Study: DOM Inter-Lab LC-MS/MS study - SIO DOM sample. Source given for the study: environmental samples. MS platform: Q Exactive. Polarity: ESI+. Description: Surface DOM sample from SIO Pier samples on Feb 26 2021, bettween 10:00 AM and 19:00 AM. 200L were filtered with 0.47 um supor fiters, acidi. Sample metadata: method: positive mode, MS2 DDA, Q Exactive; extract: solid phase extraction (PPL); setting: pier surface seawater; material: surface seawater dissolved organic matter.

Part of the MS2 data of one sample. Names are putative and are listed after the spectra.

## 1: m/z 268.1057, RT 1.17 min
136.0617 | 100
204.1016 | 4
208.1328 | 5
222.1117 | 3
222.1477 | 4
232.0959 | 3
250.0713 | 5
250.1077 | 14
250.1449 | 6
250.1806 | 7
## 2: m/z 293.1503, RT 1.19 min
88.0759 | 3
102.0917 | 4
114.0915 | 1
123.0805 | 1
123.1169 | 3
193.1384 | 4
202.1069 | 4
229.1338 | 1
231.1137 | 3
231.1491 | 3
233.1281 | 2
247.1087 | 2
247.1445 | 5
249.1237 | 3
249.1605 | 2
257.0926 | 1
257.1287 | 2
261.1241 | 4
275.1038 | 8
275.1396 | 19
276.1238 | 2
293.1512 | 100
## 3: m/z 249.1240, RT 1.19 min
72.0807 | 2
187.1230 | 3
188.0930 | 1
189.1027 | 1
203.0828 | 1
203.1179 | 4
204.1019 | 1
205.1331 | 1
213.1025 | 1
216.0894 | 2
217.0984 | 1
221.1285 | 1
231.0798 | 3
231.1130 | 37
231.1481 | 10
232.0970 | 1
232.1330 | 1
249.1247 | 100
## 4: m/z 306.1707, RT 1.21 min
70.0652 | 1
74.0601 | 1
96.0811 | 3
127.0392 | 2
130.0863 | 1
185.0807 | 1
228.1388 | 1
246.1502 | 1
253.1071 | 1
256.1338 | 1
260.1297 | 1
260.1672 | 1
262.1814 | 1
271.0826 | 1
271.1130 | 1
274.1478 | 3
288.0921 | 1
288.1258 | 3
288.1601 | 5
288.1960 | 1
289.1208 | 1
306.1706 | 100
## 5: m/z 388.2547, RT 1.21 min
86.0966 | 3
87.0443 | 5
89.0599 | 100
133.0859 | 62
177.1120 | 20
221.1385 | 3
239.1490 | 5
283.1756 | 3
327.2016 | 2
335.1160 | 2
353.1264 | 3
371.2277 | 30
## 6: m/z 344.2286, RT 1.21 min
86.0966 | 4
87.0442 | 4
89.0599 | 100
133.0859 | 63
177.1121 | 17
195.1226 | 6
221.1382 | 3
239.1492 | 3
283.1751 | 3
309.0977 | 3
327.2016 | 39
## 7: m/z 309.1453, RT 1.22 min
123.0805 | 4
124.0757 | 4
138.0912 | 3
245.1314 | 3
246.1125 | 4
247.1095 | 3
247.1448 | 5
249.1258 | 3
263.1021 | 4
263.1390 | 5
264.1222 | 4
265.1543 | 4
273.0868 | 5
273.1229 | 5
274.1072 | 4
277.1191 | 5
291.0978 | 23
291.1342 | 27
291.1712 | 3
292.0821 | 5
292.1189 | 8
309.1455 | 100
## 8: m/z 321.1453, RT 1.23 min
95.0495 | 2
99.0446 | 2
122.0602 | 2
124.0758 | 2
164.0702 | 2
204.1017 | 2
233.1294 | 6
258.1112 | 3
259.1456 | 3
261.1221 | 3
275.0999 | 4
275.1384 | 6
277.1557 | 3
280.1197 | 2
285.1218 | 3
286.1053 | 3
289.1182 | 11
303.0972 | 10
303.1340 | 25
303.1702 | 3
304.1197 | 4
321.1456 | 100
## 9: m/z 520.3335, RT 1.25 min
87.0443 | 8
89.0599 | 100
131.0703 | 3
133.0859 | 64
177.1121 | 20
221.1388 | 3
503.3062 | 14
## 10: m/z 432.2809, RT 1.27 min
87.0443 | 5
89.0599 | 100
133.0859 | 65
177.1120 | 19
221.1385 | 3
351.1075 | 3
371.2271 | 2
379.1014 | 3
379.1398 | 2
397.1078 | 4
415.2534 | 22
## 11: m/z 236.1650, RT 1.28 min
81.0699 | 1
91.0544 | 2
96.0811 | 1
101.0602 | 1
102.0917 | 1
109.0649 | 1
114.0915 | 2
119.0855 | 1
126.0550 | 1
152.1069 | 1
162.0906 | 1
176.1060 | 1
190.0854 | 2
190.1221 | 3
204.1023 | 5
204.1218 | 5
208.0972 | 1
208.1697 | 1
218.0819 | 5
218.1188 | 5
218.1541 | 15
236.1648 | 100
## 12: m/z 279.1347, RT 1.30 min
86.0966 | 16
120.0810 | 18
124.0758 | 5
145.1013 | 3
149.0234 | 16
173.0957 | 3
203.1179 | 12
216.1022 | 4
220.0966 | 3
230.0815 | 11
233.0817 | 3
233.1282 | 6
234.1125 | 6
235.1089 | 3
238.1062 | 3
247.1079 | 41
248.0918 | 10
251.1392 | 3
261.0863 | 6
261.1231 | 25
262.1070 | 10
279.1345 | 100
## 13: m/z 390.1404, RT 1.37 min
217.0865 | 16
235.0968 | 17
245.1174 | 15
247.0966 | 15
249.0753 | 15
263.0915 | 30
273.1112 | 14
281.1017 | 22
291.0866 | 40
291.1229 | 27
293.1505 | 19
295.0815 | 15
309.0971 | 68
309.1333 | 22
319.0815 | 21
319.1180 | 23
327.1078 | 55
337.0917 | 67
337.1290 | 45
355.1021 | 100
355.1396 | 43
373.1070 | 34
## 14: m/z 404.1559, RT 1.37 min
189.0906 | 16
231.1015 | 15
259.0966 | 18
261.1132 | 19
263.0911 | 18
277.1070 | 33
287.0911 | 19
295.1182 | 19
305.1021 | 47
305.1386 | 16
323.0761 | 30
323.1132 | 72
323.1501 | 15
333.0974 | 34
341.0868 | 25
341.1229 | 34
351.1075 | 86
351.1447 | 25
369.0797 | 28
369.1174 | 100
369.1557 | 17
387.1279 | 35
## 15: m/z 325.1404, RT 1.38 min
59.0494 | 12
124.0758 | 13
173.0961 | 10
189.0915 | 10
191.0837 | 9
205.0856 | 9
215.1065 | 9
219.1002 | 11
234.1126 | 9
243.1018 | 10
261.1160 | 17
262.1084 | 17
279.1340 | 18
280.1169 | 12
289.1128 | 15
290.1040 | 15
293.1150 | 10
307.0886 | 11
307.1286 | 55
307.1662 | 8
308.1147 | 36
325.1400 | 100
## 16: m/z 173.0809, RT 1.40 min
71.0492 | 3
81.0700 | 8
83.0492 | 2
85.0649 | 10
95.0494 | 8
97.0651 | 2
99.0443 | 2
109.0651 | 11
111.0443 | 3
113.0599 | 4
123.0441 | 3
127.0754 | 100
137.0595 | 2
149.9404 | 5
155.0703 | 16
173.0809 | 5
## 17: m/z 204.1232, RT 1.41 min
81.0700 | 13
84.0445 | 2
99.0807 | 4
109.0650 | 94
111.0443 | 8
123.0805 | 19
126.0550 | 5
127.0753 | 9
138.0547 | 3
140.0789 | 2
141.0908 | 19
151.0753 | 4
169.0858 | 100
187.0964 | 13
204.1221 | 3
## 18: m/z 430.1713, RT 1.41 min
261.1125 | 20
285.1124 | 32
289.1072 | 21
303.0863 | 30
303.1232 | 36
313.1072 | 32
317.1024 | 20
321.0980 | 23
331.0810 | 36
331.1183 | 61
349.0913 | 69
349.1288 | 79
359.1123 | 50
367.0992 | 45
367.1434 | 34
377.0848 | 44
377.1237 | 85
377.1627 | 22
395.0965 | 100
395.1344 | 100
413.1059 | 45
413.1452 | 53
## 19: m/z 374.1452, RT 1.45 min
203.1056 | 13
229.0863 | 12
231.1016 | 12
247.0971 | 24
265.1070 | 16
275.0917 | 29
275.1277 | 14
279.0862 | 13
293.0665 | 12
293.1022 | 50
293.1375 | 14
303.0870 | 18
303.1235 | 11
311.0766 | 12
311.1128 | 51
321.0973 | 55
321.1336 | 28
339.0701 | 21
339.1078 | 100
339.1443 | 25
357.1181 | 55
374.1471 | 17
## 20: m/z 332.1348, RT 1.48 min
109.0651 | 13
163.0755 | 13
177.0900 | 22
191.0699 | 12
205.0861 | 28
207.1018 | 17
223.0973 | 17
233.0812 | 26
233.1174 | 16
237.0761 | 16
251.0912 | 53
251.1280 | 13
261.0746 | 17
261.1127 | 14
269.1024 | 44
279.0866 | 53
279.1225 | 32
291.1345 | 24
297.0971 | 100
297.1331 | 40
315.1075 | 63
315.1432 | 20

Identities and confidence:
1 (268.1057): No annotation.
2 (293.1503): Ion formula C15H21N2O4+; adduct and structure open.
Peaks: 88.0759 C4H10NO+; 102.0917 C5H12NO+; 114.0915 C6H12NO+; 123.1169 C9H15+; 202.1069 C9H16NO4+ (loss of C6H5N); 229.1338 C14H17N2O+ (loss of CH2O2 + H2O); 231.1137 C13H15N2O2+ (loss of C2H6O2); 231.1491 C14H19N2O+ (loss of CH2O3); 233.1281 C13H17N2O2+ (loss of C2H4O2); 247.1087 C13H15N2O3+ (loss of C2H6O); 247.1445 C14H19N2O2+ (loss of CH2O2); 249.1237 C13H17N2O3+ (loss of C2H4O); 249.1605 C14H21N2O2+ (loss of CO2); 257.1287 C15H17N2O2+ (loss of 2 H2O); 261.1241 C14H17N2O3+ (loss of CH4O); 275.1396 C15H19N2O3+ (loss of H2O); 276.1238 C15H18NO4+ (loss of NH3); 293.1512 C15H21N2O4+ (precursor)
3 (249.1240): Ion formula C13H17N2O3+; adduct and structure open.
Peaks: 72.0807 C4H10N+; 187.1230 C12H15N2+ (loss of CH2O3); 203.1179 C12H15N2O+ (loss of CH2O2); 231.1130 C13H15N2O2+ (loss of H2O); 249.1247 C13H17N2O3+ (precursor)
4 (306.1707): Ion formula C17H24NO4+; adduct and structure open.
Peaks: 70.0652 C4H8N+; 74.0601 C3H8NO+; 96.0811 C6H10N+; 127.0392 C6H7O3+; 130.0863 C6H12NO2+; 185.0807 C9H13O4+; 228.1388 C15H18NO+ (loss of C2H6O3); 256.1338 C16H18NO2+ (loss of CH6O2); 262.1814 C16H24NO2+ (loss of CO2); 288.1601 C17H22NO3+ (loss of H2O); 306.1706 C17H24NO4+ (precursor)
Ranked candidates for C17H23NO4 [M+H]+: COC1CC=C2CCN3CCCC4(O)COC(=O)C=C4C23C1: 0.09; COC1CC=C2CCN3CCCC4(CO)OC(=O)C=C4C23C1: 0.07; none of these: 0.84
5 (388.2547): [M+NH4]+ of C16H34O9: Octaethylene glycol, OCCOCCOCCOCCOCCOCCOCCOCCO, or an isomer much like it. Class: Organooxygen compounds.
Peaks: 87.0443 C4H7O2+; 89.0599 C4H9O2+; 133.0859 C6H13O3+; 177.1120 C8H17O4+; 239.1490 C10H23O6+; 371.2277 C16H35O9+ (loss of NH3)
Ranked candidates for C16H34O9 [M+NH4]+: Octaethylene glycol, OCCOCCOCCOCCOCCOCCOCCOCCO: 0.50; none of these: 0.50
6 (344.2286): [M+NH4]+ of C14H30O8: heptaethylene glycol, OCCOCCOCCOCCOCCOCCOCCO, or an isomer much like it. Class: Organooxygen compounds.
Peaks: 89.0599 C4H9O2+; 133.0859 C6H13O3+; 177.1121 C8H17O4+; 195.1226 C8H19O5+; 327.2016 C14H31O8+ (loss of NH3)
Ranked candidates for C14H30O8 [M+NH4]+: heptaethylene glycol, OCCOCCOCCOCCOCCOCCOCCO: 0.48; none of these: 0.52
7 (309.1453): Ion formula C15H21N2O5+; adduct and structure open.
Peaks: 124.0757 C7H10NO+; 138.0912 C8H12NO+; 246.1125 C14H16NO3+ (loss of CH5NO2); 247.1448 C14H19N2O2+ (loss of CH2O3); 263.1021 C13H15N2O4+ (loss of C2H6O); 263.1390 C14H19N2O3+ (loss of CH2O2); 264.1222 C14H18NO4+ (loss of CH3NO); 265.1543 C14H21N2O3+ (loss of CO2); 273.1229 C15H17N2O3+ (loss of 2 H2O); 274.1072 C15H16NO4+ (loss of H2O + NH3); 277.1191 C14H17N2O4+ (loss of CH4O); 291.1342 C15H19N2O4+ (loss of H2O); 292.1189 C15H18NO5+ (loss of NH3); 309.1455 C15H21N2O5+ (precursor)
8 (321.1453): Ion formula C16H21N2O5+; adduct and structure open.
Peaks: 95.0495 C6H7O+; 99.0446 C5H7O2+; 122.0602 C7H8NO+; 124.0758 C7H10NO+; 164.0702 C9H10NO2+; 204.1017 C12H14NO2+; 233.1294 C13H17N2O2+ (loss of C3H4O3); 275.1384 C15H19N2O3+ (loss of CH2O2); 277.1557 C15H21N2O3+ (loss of CO2); 289.1182 C15H17N2O4+ (loss of CH4O); 303.1340 C16H19N2O4+ (loss of H2O); 321.1456 C16H21N2O5+ (precursor)
9 (520.3335): Neutral formula C22H46O12 ([M+NH4]+); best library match undecaethylene glycol, SMILES OCCOCCOCCOCCOCCOCCOCCOCCOCCOCCOCCO.
Peaks: 87.0443 C4H7O2+; 89.0599 C4H9O2+; 131.0703 C6H11O3+; 133.0859 C6H13O3+; 177.1121 C8H17O4+; 221.1388 C10H21O5+; 503.3062 C22H47O12+ (loss of NH3)
10 (432.2809): [M+NH4]+ of C18H38O10: Nonaethylene glycol, OCCOCCOCCOCCOCCOCCOCCOCCOCCO, or an isomer much like it.
Peaks: 87.0443 C4H7O2+; 89.0599 C4H9O2+; 133.0859 C6H13O3+; 177.1120 C8H17O4+; 415.2534 C18H39O10+ (loss of NH3)
Ranked candidates for C18H38O10 [M+NH4]+: Nonaethylene glycol, OCCOCCOCCOCCOCCOCCOCCOCCOCCO: 0.44; none of these: 0.56
11 (236.1650): Ion formula C14H22NO2+; adduct and structure open.
Peaks: 81.0699 C6H9+; 91.0544 C7H7+; 96.0811 C6H10N+; 101.0602 C5H9O2+; 102.0917 C5H12NO+; 109.0649 C7H9O+; 114.0915 C6H12NO+; 119.0855 C9H11+; 126.0550 C6H8NO2+; 152.1069 C9H14NO+ (loss of C5H8O); 162.0906 C10H12NO+ (loss of C4H10O); 190.1221 C12H16NO+ (loss of C2H6O); 208.1697 C13H22NO+ (loss of CO); 218.1541 C14H20NO+ (loss of H2O); 236.1648 C14H22NO2+ (precursor)
12 (279.1347): Ion formula C14H19N2O4+; adduct and structure open.
Peaks: 86.0966 C5H12N+; 120.0810 C8H10N+; 124.0758 C7H10NO+; 145.1013 C11H13+; 149.0234 C8H5O3+; 173.0957 C12H13O+; 203.1179 C12H15N2O+ (loss of C2H4O3); 216.1022 C13H14NO2+ (loss of CH5NO2); 220.0966 C12H14NO3+ (loss of C2H5NO); 230.0815 C13H12NO3+ (loss of CH7NO); 233.0817 C13H13O4+ (loss of CH6N2); 233.1282 C13H17N2O2+ (loss of CH2O2); 234.1125 C13H16NO3+ (loss of CH3NO); 235.1089 C12H15N2O3+ (loss of C2H4O); 247.1079 C13H15N2O3+ (loss of CH4O); 248.0918 C13H14NO4+ (loss of CH5N); 251.1392 C13H19N2O3+ (loss of CO); 261.1231 C14H17N2O3+ (loss of H2O); 262.1070 C14H16NO4+ (loss of NH3); 279.1345 C14H19N2O4+ (precursor)
13 (390.1404): Ion C16H24NO10+, likely [M+NH4]+ of C16H20O10; structure open.
Peaks: 217.0865 C13H13O3+; 235.0968 C13H15O4+; 245.1174 C15H17O3+; 247.0966 C14H15O4+; 249.0753 C13H13O5+; 263.0915 C14H15O5+; 281.1017 C14H17O6+; 291.0866 C15H15O6+ (loss of CH9NO4); 295.0815 C14H15O7+ (loss of C2H9NO3); 309.0971 C15H17O7+ (loss of CH7NO3); 319.0815 C16H15O7+ (loss of H9NO3); 327.1078 C15H19O8+ (loss of CH5NO2); 337.0917 C16H17O8+ (loss of 2 H2O + NH3); 355.1021 C16H19O9+ (loss of H2O + NH3)
14 (404.1559): Ion C17H26NO10+, likely [M+NH4]+ of C17H22O10; structure open.
Peaks: 189.0906 C12H13O2+; 231.1015 C14H15O3+; 259.0966 C15H15O4+; 261.1132 C15H17O4+; 263.0911 C14H15O5+; 277.1070 C15H17O5+; 287.0911 C16H15O5+; 295.1182 C15H19O6+; 305.1021 C16H17O6+ (loss of CH9NO4); 323.0761 C15H15O8+ (loss of C2H11NO2); 323.1132 C16H19O7+ (loss of CH7NO3); 333.0974 C17H17O7+ (loss of H9NO3); 341.0868 C15H17O9+ (loss of C2H9NO); 341.1229 C16H21O8+ (loss of CH5NO2); 351.1075 C17H19O8+ (loss of 2 H2O + NH3); 369.1174 C17H21O9+ (loss of H2O + NH3); 387.1279 C17H23O10+ (loss of NH3)
15 (325.1404): Ion formula C15H21N2O6+; adduct and structure open.
Peaks: 59.0494 C3H7O+; 124.0758 C7H10NO+; 173.0961 C12H13O+; 189.0915 C12H13O2+; 205.0856 C12H13O3+; 215.1065 C14H15O2+; 234.1126 C13H16NO3+ (loss of C2H5NO3); 262.1084 C14H16NO4+ (loss of CH5NO2); 279.1340 C14H19N2O4+ (loss of CH2O2); 307.1286 C15H19N2O5+ (loss of H2O); 325.1400 C15H21N2O6+ (precursor)
16 (173.0809): Ion C8H13O4+, likely [M+H]+ of C8H12O4; structure open.
Peaks: 81.0700 C6H9+ (loss of C2H4O4); 85.0649 C5H9O+ (loss of C3H4O3); 95.0494 C6H7O+ (loss of C2H6O3); 109.0651 C7H9O+ (loss of CH2O2 + H2O); 127.0754 C7H11O2+ (loss of CH2O2); 155.0703 C8H11O3+ (loss of H2O); 173.0809 C8H13O4+ (precursor)
17 (204.1232): Ion formula C9H18NO4+; adduct and structure open.
Peaks: 81.0700 C6H9+; 109.0650 C7H9O+ (loss of C2H9NO3); 111.0443 C6H7O2+ (loss of C3H11NO2); 127.0753 C7H11O2+ (loss of C2H7NO2); 141.0908 C8H13O2+ (loss of CH5NO2); 169.0858 C9H13O3+ (loss of H2O + NH3); 187.0964 C9H15O4+ (loss of NH3); 204.1221 C9H18NO4+ (precursor)
18 (430.1713): Ion C19H28NO10+, likely [M+NH4]+ of C19H24O10; structure open.
Peaks: 261.1125 C15H17O4+; 285.1124 C17H17O4+; 289.1072 C16H17O5+; 303.0863 C16H15O6+; 303.1232 C17H19O5+; 313.1072 C18H17O5+; 317.1024 C17H17O6+; 321.0980 C16H17O7+; 331.0810 C17H15O7+ (loss of C2H13NO3); 331.1183 C18H19O6+ (loss of CH9NO4); 349.0913 C17H17O8+ (loss of C2H11NO2); 349.1288 C18H21O7+ (loss of CH7NO3); 359.1123 C19H19O7+ (loss of H9NO3); 377.1237 C19H21O8+ (loss of 2 H2O + NH3); 395.1344 C19H23O9+ (loss of H2O + NH3); 413.1452 C19H25O10+ (loss of NH3)
19 (374.1452): Ion C16H24NO9+, likely [M+NH4]+ of C16H20O9; structure open.
Peaks: 229.0863 C14H13O3+; 231.1016 C14H15O3+; 247.0971 C14H15O4+; 265.1070 C14H17O5+; 275.0917 C15H15O5+ (loss of CH9NO4); 279.0862 C14H15O6+ (loss of C2H9NO3); 293.0665 C14H13O7+ (loss of C2H11NO2); 293.1022 C15H17O6+ (loss of CH7NO3); 303.0870 C16H15O6+ (loss of H9NO3); 311.0766 C14H15O8+ (loss of C2H9NO); 311.1128 C15H19O7+ (loss of CH5NO2); 321.0973 C16H17O7+ (loss of 2 H2O + NH3); 339.1078 C16H19O8+ (loss of H2O + NH3); 357.1181 C16H21O9+ (loss of NH3); 374.1471 C16H24NO9+ (precursor)
20 (332.1348): Ion C14H22NO8+, likely [M+NH4]+ of C14H18O8; structure open.
Peaks: 109.0651 C7H9O+; 163.0755 C10H11O2+; 191.0699 C11H11O3+; 205.0861 C12H13O3+; 207.1018 C12H15O3+; 223.0973 C12H15O4+; 233.0812 C13H13O4+ (loss of CH9NO4); 237.0761 C12H13O5+ (loss of C2H9NO3); 251.0912 C13H15O5+ (loss of CH7NO3); 269.1024 C13H17O6+ (loss of CH5NO2); 279.0866 C14H15O6+ (loss of 2 H2O + NH3); 297.0971 C14H17O7+ (loss of H2O + NH3); 315.1075 C14H19O8+ (loss of NH3)
